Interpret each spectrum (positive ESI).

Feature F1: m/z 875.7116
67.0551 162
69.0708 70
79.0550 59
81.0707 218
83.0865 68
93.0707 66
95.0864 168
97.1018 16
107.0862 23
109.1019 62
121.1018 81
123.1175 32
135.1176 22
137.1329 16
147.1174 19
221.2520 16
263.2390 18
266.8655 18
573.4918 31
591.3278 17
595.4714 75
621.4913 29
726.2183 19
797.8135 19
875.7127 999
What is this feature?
Ion C55H96NaO6+, likely [M+Na]+ of C55H96O6; structure open. Retention 762 s.
Peak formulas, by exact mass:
  875.7127: C55H96NaO6+ precursor
  595.4714: C37H64NaO4+
  573.4918: C37H65O4+
  263.2390: C18H31O+
  147.1174: C11H15+
  137.1329: C10H17+
  135.1176: C10H15+
  123.1175: C9H15+
  121.1018: C9H13+
  109.1019: C8H13+
  107.0862: C8H11+
  97.1018: C7H13+
  95.0864: C7H11+
  93.0707: C7H9+
  83.0865: C6H11+
  81.0707: C6H9+
  79.0550: C6H7+
  69.0708: C5H9+
  67.0551: C5H7+

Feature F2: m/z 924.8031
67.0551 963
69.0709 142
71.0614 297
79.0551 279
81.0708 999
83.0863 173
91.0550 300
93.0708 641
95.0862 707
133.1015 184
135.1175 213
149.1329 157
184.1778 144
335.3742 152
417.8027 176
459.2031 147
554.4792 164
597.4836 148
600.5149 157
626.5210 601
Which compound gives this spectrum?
Ion formula probably C59H106NO6+. Retention 766 s.
Peak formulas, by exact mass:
  600.5149: C39H68O4+•
  554.4792: C33H64NO5+
  149.1329: C11H17+
  135.1175: C10H15+
  133.1015: C10H13+
  95.0862: C7H11+
  93.0708: C7H9+
  91.0550: C7H7+
  83.0863: C6H11+
  81.0708: C6H9+
  79.0551: C6H7+
  69.0709: C5H9+
  67.0551: C5H7+

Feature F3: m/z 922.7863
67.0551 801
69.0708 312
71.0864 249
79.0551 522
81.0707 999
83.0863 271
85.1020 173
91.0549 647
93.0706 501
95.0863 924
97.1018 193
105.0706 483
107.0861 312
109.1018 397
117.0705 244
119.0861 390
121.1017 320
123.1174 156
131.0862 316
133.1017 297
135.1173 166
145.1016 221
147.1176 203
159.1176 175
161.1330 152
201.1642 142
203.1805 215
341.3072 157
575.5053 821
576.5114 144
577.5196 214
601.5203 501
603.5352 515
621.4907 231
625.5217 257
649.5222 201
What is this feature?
Level 3: TG 56:7 | C59H100O6 | [M+NH4]+. Only the total of carbons and double bonds is known. Retention 778 s.
Peak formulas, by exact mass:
  649.5222: C43H69O4+
  625.5217: C41H69O4+
  621.4907: C41H65O4+
  601.5203: C39H69O4+
  575.5053: C37H67O4+
  341.3072: C21H41O3+
  203.1805: C15H23+
  201.1642: C15H21+
  161.1330: C12H17+
  159.1176: C12H15+
  147.1176: C11H15+
  145.1016: C11H13+
  135.1173: C10H15+
  133.1017: C10H13+
  131.0862: C10H11+
  123.1174: C9H15+
  121.1017: C9H13+
  119.0861: C9H11+
  117.0705: C9H9+
  109.1018: C8H13+
  107.0861: C8H11+
  105.0706: C8H9+
  97.1018: C7H13+
  95.0863: C7H11+
  93.0706: C7H9+
  91.0549: C7H7+
  85.1020: C6H13+
  83.0863: C6H11+
  81.0707: C6H9+
  79.0551: C6H7+
  71.0864: C5H11+
  69.0708: C5H9+
  67.0551: C5H7+

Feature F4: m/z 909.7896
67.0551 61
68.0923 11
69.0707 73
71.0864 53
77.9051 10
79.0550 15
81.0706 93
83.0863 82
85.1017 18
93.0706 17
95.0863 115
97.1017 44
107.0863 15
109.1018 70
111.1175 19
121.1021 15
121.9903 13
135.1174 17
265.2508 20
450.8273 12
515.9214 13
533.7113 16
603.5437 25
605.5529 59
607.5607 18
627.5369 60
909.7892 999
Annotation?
Ion C57H106NaO6+, likely [M+Na]+ of C57H106O6; structure open. Likely class: Glycerolipids. Retention 823 s.
Peak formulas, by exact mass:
  909.7892: C57H106NaO6+ precursor
  265.2508: C16H34NaO+
  135.1174: C10H15+
  121.1021: C9H13+
  111.1175: C8H15+
  109.1018: C8H13+
  107.0863: C8H11+
  97.1017: C7H13+
  95.0863: C7H11+
  93.0706: C7H9+
  85.1017: C6H13+
  83.0863: C6H11+
  81.0706: C6H9+
  79.0550: C6H7+
  71.0864: C5H11+
  69.0707: C5H9+
  67.0551: C5H7+

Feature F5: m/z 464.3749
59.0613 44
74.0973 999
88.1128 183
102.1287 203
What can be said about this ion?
Ion formula C28H50NO4+; adduct and structure open. Retention 833 s.
Peak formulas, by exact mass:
  102.1287: C6H16N+
  88.1128: C5H14N+
  74.0973: C4H12N+

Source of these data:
Organism: Homo sapiens
Preparation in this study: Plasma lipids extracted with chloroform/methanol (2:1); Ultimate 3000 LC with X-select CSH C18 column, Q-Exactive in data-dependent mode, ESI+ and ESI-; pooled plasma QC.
Material: plasma
Extract: chloroform/methanol (2:1)
Method: positive mode (ESI+)
Data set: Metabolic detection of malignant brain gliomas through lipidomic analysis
